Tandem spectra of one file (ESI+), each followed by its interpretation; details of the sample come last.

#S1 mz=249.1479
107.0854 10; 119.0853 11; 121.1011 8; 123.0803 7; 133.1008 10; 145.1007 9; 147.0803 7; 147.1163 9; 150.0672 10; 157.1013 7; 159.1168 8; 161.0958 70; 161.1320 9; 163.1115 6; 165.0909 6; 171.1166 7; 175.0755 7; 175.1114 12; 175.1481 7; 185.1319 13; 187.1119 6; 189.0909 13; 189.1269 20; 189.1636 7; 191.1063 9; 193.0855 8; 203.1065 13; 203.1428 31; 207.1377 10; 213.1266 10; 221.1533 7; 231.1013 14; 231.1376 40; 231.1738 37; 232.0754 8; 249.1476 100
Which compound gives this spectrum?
Likely formula C15H20O3 ([M+H]+, ion C15H21O3+). Class: Prenol lipids. Eluted at 15.5 min.
Peaks: 107.0854 C8H11+ | 119.0853 C9H11+ | 121.1011 C9H13+ | 123.0803 C8H11O+ | 133.1008 C10H13+ | 145.1007 C11H13+ | 147.0803 C10H11O+ | 147.1163 C11H15+ | 150.0672 C9H10O2+• | 157.1013 C12H13+ (C3H8O3 lost) | 159.1168 C12H15+ (C3H6O3 lost) | 161.0958 C11H13O+ (C4H8O2 lost) | 161.1320 C12H17+ (C3H4O3 lost) | 163.1115 C11H15O+ (C4H6O2 lost) | 165.0909 C10H13O2+ (C5H8O lost) | 171.1166 C13H15+ (C2H6O3 lost) | 175.0755 C11H11O2+ (C4H10O lost) | 175.1114 C12H15O+ (C3H6O2 lost) | 175.1481 C13H19+ (C2H2O3 lost) | 185.1319 C14H17+ (CH2O2 + H2O lost) | 187.1119 C13H15O+ (C2H6O2 lost) | 189.0909 C12H13O2+ (C3H8O lost) | 189.1269 C13H17O+ (C2H4O2 lost) | 191.1063 C12H15O2+ (C3H6O lost) | 193.0855 C11H13O3+ (C4H8 lost) | 203.1065 C13H15O2+ (C2H6O lost) | 203.1428 C14H19O+ (CH2O2 lost) | 207.1377 C13H19O2+ (C2H2O lost) | 213.1266 C15H17O+ (2 H2O lost) | 221.1533 C14H21O2+ (CO lost) | 231.1376 C15H19O2+ (H2O lost) | 249.1476 C15H21O3+ precursor

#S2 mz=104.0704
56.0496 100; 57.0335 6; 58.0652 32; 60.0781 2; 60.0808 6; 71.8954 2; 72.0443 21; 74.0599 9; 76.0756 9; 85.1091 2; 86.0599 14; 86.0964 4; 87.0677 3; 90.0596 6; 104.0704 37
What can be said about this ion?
The ion is C4H10NO2+. Eluted at 15.5 min.
Peaks: 56.0496 C3H6N+ (CH4O2 lost) | 57.0335 C3H5O+ (CH5NO lost) | 58.0652 C3H8N+ (CH2O2 lost) | 60.0808 C3H10N+ (CO2 lost) | 72.0443 C3H6NO+ (CH4O lost) | 74.0599 C3H8NO+ (CH2O lost) | 76.0756 C3H10NO+ (CO lost) | 86.0599 C4H8NO+ (H2O lost) | 104.0704 C4H10NO2+ precursor

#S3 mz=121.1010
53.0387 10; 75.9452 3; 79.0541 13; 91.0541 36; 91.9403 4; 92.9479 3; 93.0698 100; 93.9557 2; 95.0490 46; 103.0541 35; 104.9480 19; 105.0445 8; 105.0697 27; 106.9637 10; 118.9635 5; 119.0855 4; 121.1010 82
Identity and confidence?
The ion is C9H13+. Eluted at 15.5 min.
Peaks: 53.0387 C4H5+ (C5H8 lost) | 79.0541 C6H7+ (C3H6 lost) | 91.0541 C7H7+ (C2H6 lost) | 93.0698 C7H9+ (C2H4 lost) | 105.0697 C8H9+ (CH4 lost) | 121.1010 C9H13+ precursor
Possible structures for C9H14O [M+H-H2O]+ (probability): 2-methylocta-3,5,7-trien-2-ol, C=CC=CC=CC(C)(C)O, p=0.06 | nona-3,5,7-trien-2-ol, CC=CC=CC=CC(C)O, p=0.06 | 2,6-dimethylhept-5-en-3-yn-2-ol, CC(C)=CC#CC(C)(C)O, p=0.04 | something else, p=0.84

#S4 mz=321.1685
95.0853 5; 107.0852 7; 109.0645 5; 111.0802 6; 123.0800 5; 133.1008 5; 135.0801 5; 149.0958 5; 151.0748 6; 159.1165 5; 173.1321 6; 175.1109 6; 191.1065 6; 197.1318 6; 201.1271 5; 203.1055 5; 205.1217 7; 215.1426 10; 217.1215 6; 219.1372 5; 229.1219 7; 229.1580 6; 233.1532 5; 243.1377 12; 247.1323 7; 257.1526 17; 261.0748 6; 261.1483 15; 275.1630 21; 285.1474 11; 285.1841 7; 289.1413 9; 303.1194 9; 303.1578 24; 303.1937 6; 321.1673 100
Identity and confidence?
The ion is C18H25O5+. Eluted at 15.5 min.
Peaks: 95.0853 C7H11+ | 107.0852 C8H11+ | 109.0645 C7H9O+ | 111.0802 C7H11O+ | 123.0800 C8H11O+ | 133.1008 C10H13+ | 135.0801 C9H11O+ | 149.0958 C10H13O+ | 151.0748 C9H11O2+ | 159.1165 C12H15+ | 173.1321 C13H17+ | 175.1109 C12H15O+ | 191.1065 C12H15O2+ | 197.1318 C15H17+ | 201.1271 C14H17O+ | 203.1055 C13H15O2+ | 205.1217 C13H17O2+ | 215.1426 C15H19O+ | 217.1215 C14H17O2+ | 219.1372 C14H19O2+ | 229.1219 C15H17O2+ (C3H8O3 lost) | 229.1580 C16H21O+ (C2H4O4 lost) | 233.1532 C15H21O2+ (C3H4O3 lost) | 243.1377 C16H19O2+ (C2H6O3 lost) | 247.1323 C15H19O3+ (C3H6O2 lost) | 257.1526 C17H21O2+ (CH2O2 + H2O lost) | 261.1483 C16H21O3+ (C2H4O2 lost) | 275.1630 C17H23O3+ (CH2O2 lost) | 285.1474 C18H21O3+ (2 H2O lost) | 303.1578 C18H23O4+ (H2O lost) | 321.1673 C18H25O5+ precursor

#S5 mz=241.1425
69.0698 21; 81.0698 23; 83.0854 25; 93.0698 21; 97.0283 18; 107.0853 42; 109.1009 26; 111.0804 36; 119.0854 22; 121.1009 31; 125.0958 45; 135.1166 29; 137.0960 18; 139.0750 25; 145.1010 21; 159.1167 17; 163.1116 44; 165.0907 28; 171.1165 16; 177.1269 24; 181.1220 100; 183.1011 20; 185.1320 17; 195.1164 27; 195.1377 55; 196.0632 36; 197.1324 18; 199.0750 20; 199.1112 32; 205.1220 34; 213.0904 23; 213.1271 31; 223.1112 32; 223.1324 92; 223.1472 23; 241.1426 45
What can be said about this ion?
Likely formula C13H20O4 ([M+H]+, ion C13H21O4+). Eluted at 15.5 min.
Peaks: 69.0698 C5H9+ | 81.0698 C6H9+ | 83.0854 C6H11+ | 93.0698 C7H9+ | 97.0283 C5H5O2+ | 107.0853 C8H11+ | 109.1009 C8H13+ | 111.0804 C7H11O+ | 119.0854 C9H11+ | 121.1009 C9H13+ | 125.0958 C8H13O+ | 135.1166 C10H15+ | 137.0960 C9H13O+ | 139.0750 C8H11O2+ | 145.1010 C11H13+ (C2H8O4 lost) | 159.1167 C12H15+ (CH6O4 lost) | 163.1116 C11H15O+ (C2H6O3 lost) | 165.0907 C10H13O2+ (C3H8O2 lost) | 177.1269 C12H17O+ (CH2O2 + H2O lost) | 181.1220 C11H17O2+ (C2H4O2 lost) | 183.1011 C10H15O3+ (C3H6O lost) | 195.1377 C12H19O2+ (CH2O2 lost) | 205.1220 C13H17O2+ (2 H2O lost) | 223.1324 C13H19O3+ (H2O lost) | 241.1426 C13H21O4+ precursor

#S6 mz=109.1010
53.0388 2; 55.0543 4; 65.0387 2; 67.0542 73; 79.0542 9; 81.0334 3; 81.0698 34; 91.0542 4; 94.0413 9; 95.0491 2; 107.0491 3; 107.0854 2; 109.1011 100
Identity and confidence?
The ion is C8H13+. Eluted at 15.5 min.
Peaks: 55.0543 C4H7+ (C4H6 lost) | 67.0542 C5H7+ (C3H6 lost) | 79.0542 C6H7+ (C2H6 lost) | 81.0698 C6H9+ (C2H4 lost) | 109.1011 C8H13+ precursor

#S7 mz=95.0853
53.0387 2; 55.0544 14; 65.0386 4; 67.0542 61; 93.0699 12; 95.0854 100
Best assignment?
The ion is C7H11+. Eluted at 15.5 min.
Peaks: 55.0544 C4H7+ (C3H4 lost) | 65.0386 C5H5+ (C2H6 lost) | 67.0542 C5H7+ (C2H4 lost) | 95.0854 C7H11+ precursor

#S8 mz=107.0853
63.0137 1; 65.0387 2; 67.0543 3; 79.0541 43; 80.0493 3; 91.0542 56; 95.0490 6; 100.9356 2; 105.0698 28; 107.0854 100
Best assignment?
The ion is C8H11+. Co-elutes with S5, which gives this ion as a fragment: possibly formed in the source. Eluted at 15.5 min.
Peaks: 67.0543 C5H7+ (C3H4 lost) | 79.0541 C6H7+ (C2H4 lost) | 91.0542 C7H7+ (CH4 lost) | 107.0854 C8H11+ precursor

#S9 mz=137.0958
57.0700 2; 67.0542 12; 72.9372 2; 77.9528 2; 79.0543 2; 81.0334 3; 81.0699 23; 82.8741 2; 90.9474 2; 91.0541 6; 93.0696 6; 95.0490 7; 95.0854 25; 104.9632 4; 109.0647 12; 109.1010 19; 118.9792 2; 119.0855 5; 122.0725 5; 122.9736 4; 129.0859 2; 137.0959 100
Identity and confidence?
The ion is C9H13O+. Eluted at 15.5 min.
Peaks: 57.0700 C4H9+ (C5H4O lost) | 67.0542 C5H7+ (C4H6O lost) | 79.0543 C6H7+ (C3H6O lost) | 81.0334 C5H5O+ (C4H8 lost) | 81.0699 C6H9+ (C3H4O lost) | 91.0541 C7H7+ (C2H6O lost) | 93.0696 C7H9+ (C2H4O lost) | 95.0490 C6H7O+ (C3H6 lost) | 95.0854 C7H11+ (C2H2O lost) | 109.0647 C7H9O+ (C2H4 lost) | 109.1010 C8H13+ (CO lost) | 119.0855 C9H11+ (H2O lost) | 122.0725 C8H10O+• | 137.0959 C9H13O+ precursor

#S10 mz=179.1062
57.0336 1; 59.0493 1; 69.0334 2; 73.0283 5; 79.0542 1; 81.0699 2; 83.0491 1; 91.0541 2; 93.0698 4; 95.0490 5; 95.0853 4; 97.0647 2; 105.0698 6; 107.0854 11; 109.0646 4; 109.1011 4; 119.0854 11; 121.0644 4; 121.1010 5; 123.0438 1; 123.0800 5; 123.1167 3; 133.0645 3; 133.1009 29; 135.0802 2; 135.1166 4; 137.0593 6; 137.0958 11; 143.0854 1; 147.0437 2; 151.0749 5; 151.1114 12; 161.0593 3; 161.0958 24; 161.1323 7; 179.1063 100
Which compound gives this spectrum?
The ion is C11H15O2+. Eluted at 15.6 min.
Peaks: 57.0336 C3H5O+ | 59.0493 C3H7O+ | 69.0334 C4H5O+ | 73.0283 C3H5O2+ | 79.0542 C6H7+ | 81.0699 C6H9+ (C5H6O2 lost) | 83.0491 C5H7O+ (C6H8O lost) | 91.0541 C7H7+ (C4H8O2 lost) | 93.0698 C7H9+ (C4H6O2 lost) | 95.0490 C6H7O+ (C5H8O lost) | 95.0853 C7H11+ (C4H4O2 lost) | 97.0647 C6H9O+ (C5H6O lost) | 105.0698 C8H9+ (C3H6O2 lost) | 107.0854 C8H11+ (C3H4O2 lost) | 109.0646 C7H9O+ (C4H6O lost) | 109.1011 C8H13+ (C3H2O2 lost) | 119.0854 C9H11+ (C2H4O2 lost) | 121.0644 C8H9O+ (C3H6O lost) | 121.1010 C9H13+ (C2H2O2 lost) | 123.0438 C7H7O2+ (C4H8 lost) | 123.0800 C8H11O+ (C3H4O lost) | 123.1167 C9H15+ (C2O2 lost) | 133.0645 C9H9O+ (C2H6O lost) | 133.1009 C10H13+ (CH2O2 lost) | 135.0802 C9H11O+ (C2H4O lost) | 135.1166 C10H15+ (CO2 lost) | 137.0593 C8H9O2+ (C3H6 lost) | 137.0958 C9H13O+ (C2H2O lost) | 143.0854 C11H11+ (2 H2O lost) | 151.0749 C9H11O2+ (C2H4 lost) | 151.1114 C10H15O+ (CO lost) | 161.0958 C11H13O+ (H2O lost) | 179.1063 C11H15O2+ precursor

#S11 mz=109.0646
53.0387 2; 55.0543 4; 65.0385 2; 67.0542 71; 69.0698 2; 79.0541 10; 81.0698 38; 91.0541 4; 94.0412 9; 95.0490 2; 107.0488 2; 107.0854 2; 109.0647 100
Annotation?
The ion is C7H9O+. Eluted at 15.6 min.
Peaks: 55.0543 C4H7+ (C3H2O lost) | 67.0542 C5H7+ (C2H2O lost) | 79.0541 C6H7+ (CH2O lost) | 81.0698 C6H9+ (CO lost) | 91.0541 C7H7+ (H2O lost) | 94.0412 C6H6O+• | 109.0647 C7H9O+ precursor

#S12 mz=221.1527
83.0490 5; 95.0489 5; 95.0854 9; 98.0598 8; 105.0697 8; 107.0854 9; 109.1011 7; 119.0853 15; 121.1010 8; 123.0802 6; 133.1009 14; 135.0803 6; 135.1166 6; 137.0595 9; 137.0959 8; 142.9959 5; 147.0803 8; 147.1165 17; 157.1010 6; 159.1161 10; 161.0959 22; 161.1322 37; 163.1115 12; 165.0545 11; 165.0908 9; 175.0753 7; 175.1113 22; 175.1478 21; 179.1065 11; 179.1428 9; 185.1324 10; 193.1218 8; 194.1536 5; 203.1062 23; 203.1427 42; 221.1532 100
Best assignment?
The ion is C14H21O2+. Eluted at 15.6 min.
Peaks: 83.0490 C5H7O+ | 95.0489 C6H7O+ | 95.0854 C7H11+ | 105.0697 C8H9+ | 107.0854 C8H11+ | 109.1011 C8H13+ | 119.0853 C9H11+ | 121.1010 C9H13+ | 123.0802 C8H11O+ (C6H10O lost) | 133.1009 C10H13+ (C4H8O2 lost) | 135.0803 C9H11O+ (C5H10O lost) | 135.1166 C10H15+ (C4H6O2 lost) | 137.0595 C8H9O2+ (C6H12 lost) | 137.0959 C9H13O+ (C5H8O lost) | 147.0803 C10H11O+ (C4H10O lost) | 147.1165 C11H15+ (C3H6O2 lost) | 157.1010 C12H13+ (C2H8O2 lost) | 159.1161 C12H15+ (C2H6O2 lost) | 161.0959 C11H13O+ (C3H8O lost) | 161.1322 C12H17+ (C2H4O2 lost) | 163.1115 C11H15O+ (C3H6O lost) | 165.0908 C10H13O2+ (C4H8 lost) | 175.1113 C12H15O+ (C2H6O lost) | 175.1478 C13H19+ (CH2O2 lost) | 179.1065 C11H15O2+ (C3H6 lost) | 179.1428 C12H19O+ (C2H2O lost) | 185.1324 C14H17+ (2 H2O lost) | 193.1218 C12H17O2+ (C2H4 lost) | 203.1427 C14H19O+ (H2O lost) | 221.1532 C14H21O2+ precursor

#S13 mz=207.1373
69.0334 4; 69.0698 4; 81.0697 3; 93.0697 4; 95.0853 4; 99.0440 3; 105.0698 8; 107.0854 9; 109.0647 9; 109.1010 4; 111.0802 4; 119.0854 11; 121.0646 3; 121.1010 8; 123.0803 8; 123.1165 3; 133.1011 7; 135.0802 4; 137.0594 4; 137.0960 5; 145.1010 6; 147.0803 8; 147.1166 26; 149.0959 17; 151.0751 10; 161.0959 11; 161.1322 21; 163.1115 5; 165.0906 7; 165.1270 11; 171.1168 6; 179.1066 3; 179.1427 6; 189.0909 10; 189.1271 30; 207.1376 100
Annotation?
The ion is C13H19O2+. Eluted at 15.6 min.
Peaks: 69.0334 C4H5O+ | 69.0698 C5H9+ | 81.0697 C6H9+ | 93.0697 C7H9+ | 95.0853 C7H11+ | 99.0440 C5H7O2+ | 105.0698 C8H9+ | 107.0854 C8H11+ | 109.0647 C7H9O+ (C6H10O lost) | 109.1010 C8H13+ (C5H6O2 lost) | 111.0802 C7H11O+ (C6H8O lost) | 119.0854 C9H11+ (C4H8O2 lost) | 121.0646 C8H9O+ (C5H10O lost) | 121.1010 C9H13+ (C4H6O2 lost) | 123.0803 C8H11O+ (C5H8O lost) | 123.1165 C9H15+ (C4H4O2 lost) | 133.1011 C10H13+ (C3H6O2 lost) | 135.0802 C9H11O+ (C4H8O lost) | 137.0594 C8H9O2+ (C5H10 lost) | 137.0960 C9H13O+ (C4H6O lost) | 145.1010 C11H13+ (C2H6O2 lost) | 147.0803 C10H11O+ (C3H8O lost) | 147.1166 C11H15+ (C2H4O2 lost) | 149.0959 C10H13O+ (C3H6O lost) | 151.0751 C9H11O2+ (C4H8 lost) | 161.0959 C11H13O+ (C2H6O lost) | 161.1322 C12H17+ (CH2O2 lost) | 163.1115 C11H15O+ (C2H4O lost) | 165.0906 C10H13O2+ (C3H6 lost) | 165.1270 C11H17O+ (C2H2O lost) | 171.1168 C13H15+ (2 H2O lost) | 179.1066 C11H15O2+ (C2H4 lost) | 179.1427 C12H19O+ (CO lost) | 189.1271 C13H17O+ (H2O lost) | 207.1376 C13H19O2+ precursor
Possible structures for C13H18O2 [M+H]+ (probability): 3,5,5-trimethyl-4-[(E)-3-oxobut-1-enyl]cyclohex-3-en-1-one, CC(=O)C=CC1=C(C)CC(=O)CC1(C)C, p=0.07 | 4-Oxo-b-ionone, CC(=O)C=CC1=C(C)C(=O)CCC1(C)C, p=0.04 | something else, p=0.89

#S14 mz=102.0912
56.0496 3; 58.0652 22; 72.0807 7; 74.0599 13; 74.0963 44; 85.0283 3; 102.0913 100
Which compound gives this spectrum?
The ion is C5H12NO+. Eluted at 15.6 min.
Peaks: 56.0496 C3H6N+ (C2H6O lost) | 58.0652 C3H8N+ (C2H4O lost) | 72.0807 C4H10N+ (CH2O lost) | 74.0599 C3H8NO+ (C2H4 lost) | 74.0963 C4H12N+ (CO lost) | 102.0913 C5H12NO+ precursor

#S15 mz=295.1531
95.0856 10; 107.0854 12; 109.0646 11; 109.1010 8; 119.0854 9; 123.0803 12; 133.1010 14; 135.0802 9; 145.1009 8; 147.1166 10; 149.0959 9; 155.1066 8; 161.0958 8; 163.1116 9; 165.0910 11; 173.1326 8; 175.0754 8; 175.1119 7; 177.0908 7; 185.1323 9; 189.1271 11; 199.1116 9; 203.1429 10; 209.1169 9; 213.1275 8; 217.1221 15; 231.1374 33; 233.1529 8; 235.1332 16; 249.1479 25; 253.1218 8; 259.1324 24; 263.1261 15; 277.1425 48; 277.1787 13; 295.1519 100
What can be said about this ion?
Likely formula C16H22O5 ([M+H]+, ion C16H23O5+). Eluted at 15.6 min.
Peaks: 95.0856 C7H11+ | 107.0854 C8H11+ | 109.0646 C7H9O+ | 109.1010 C8H13+ | 119.0854 C9H11+ | 123.0803 C8H11O+ | 133.1010 C10H13+ | 135.0802 C9H11O+ | 145.1009 C11H13+ | 147.1166 C11H15+ | 149.0959 C10H13O+ | 155.1066 C9H15O2+ | 161.0958 C11H13O+ | 163.1116 C11H15O+ | 165.0910 C10H13O2+ | 173.1326 C13H17+ | 175.0754 C11H11O2+ | 175.1119 C12H15O+ | 177.0908 C11H13O2+ | 185.1323 C14H17+ | 189.1271 C13H17O+ | 199.1116 C14H15O+ (C2H8O4 lost) | 203.1429 C14H19O+ (C2H4O4 lost) | 209.1169 C12H17O3+ (C4H6O2 lost) | 213.1275 C15H17O+ (CH6O4 lost) | 217.1221 C14H17O2+ (C2H6O3 lost) | 231.1374 C15H19O2+ (CH2O2 + H2O lost) | 233.1529 C15H21O2+ (CH2O3 lost) | 235.1332 C14H19O3+ (C2H4O2 lost) | 249.1479 C15H21O3+ (CH2O2 lost) | 259.1324 C16H19O3+ (2 H2O lost) | 277.1425 C16H21O4+ (H2O lost) | 295.1519 C16H23O5+ precursor

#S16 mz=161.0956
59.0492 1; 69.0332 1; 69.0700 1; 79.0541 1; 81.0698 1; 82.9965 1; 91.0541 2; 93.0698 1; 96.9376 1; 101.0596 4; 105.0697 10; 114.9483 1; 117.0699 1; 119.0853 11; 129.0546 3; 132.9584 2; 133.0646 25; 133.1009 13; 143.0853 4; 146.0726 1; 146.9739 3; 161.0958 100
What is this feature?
The ion is C11H13O+. Eluted at 15.6 min.
Peaks: 81.0698 C6H9+ (C5H4O lost) | 91.0541 C7H7+ (C4H6O lost) | 105.0697 C8H9+ (C3H4O lost) | 117.0699 C9H9+ (C2H4O lost) | 119.0853 C9H11+ (C2H2O lost) | 133.0646 C9H9O+ (C2H4 lost) | 133.1009 C10H13+ (CO lost) | 143.0853 C11H11+ (H2O lost) | 161.0958 C11H13O+ precursor

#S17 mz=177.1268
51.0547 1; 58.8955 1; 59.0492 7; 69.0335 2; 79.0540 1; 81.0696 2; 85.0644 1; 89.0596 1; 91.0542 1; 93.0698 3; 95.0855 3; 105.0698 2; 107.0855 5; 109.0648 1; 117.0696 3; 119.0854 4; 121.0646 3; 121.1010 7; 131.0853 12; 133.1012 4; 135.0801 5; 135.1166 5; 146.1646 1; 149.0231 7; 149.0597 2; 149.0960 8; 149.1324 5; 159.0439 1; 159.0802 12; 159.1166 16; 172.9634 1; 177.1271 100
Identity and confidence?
The ion is C12H17O+. Eluted at 15.6 min.
Peaks: 59.0492 C3H7O+ | 69.0335 C4H5O+ | 79.0540 C6H7+ (C6H10O lost) | 81.0696 C6H9+ (C6H8O lost) | 85.0644 C5H9O+ (C7H8 lost) | 91.0542 C7H7+ (C5H10O lost) | 93.0698 C7H9+ (C5H8O lost) | 95.0855 C7H11+ (C5H6O lost) | 105.0698 C8H9+ (C4H8O lost) | 107.0855 C8H11+ (C4H6O lost) | 109.0648 C7H9O+ (C5H8 lost) | 117.0696 C9H9+ (C3H8O lost) | 119.0854 C9H11+ (C3H6O lost) | 121.0646 C8H9O+ (C4H8 lost) | 121.1010 C9H13+ (C3H4O lost) | 131.0853 C10H11+ (C2H6O lost) | 133.1012 C10H13+ (C2H4O lost) | 135.0801 C9H11O+ (C3H6 lost) | 135.1166 C10H15+ (C2H2O lost) | 149.0960 C10H13O+ (C2H4 lost) | 149.1324 C11H17+ (CO lost) | 159.1166 C12H15+ (H2O lost) | 177.1271 C12H17O+ precursor

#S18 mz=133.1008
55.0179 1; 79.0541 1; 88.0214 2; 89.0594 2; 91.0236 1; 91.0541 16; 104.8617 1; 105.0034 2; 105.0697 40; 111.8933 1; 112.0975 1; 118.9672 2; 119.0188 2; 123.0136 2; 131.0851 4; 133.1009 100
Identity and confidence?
The ion is C10H13+. May be an in-source fragment. Eluted at 15.6 min.
Peaks: 91.0541 C7H7+ (C3H6 lost) | 105.0697 C8H9+ (C2H4 lost) | 133.1009 C10H13+ precursor

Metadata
Mass spectrometer: Q Exactive HF
Study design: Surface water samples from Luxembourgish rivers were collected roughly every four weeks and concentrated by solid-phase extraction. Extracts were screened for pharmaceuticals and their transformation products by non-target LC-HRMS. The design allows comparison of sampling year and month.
Setting: river, Luxembourg monitoring
Method: LC-HRMS Q Exactive HF, positive mode
Extract: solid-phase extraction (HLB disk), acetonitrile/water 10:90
Material: river surface water
Title: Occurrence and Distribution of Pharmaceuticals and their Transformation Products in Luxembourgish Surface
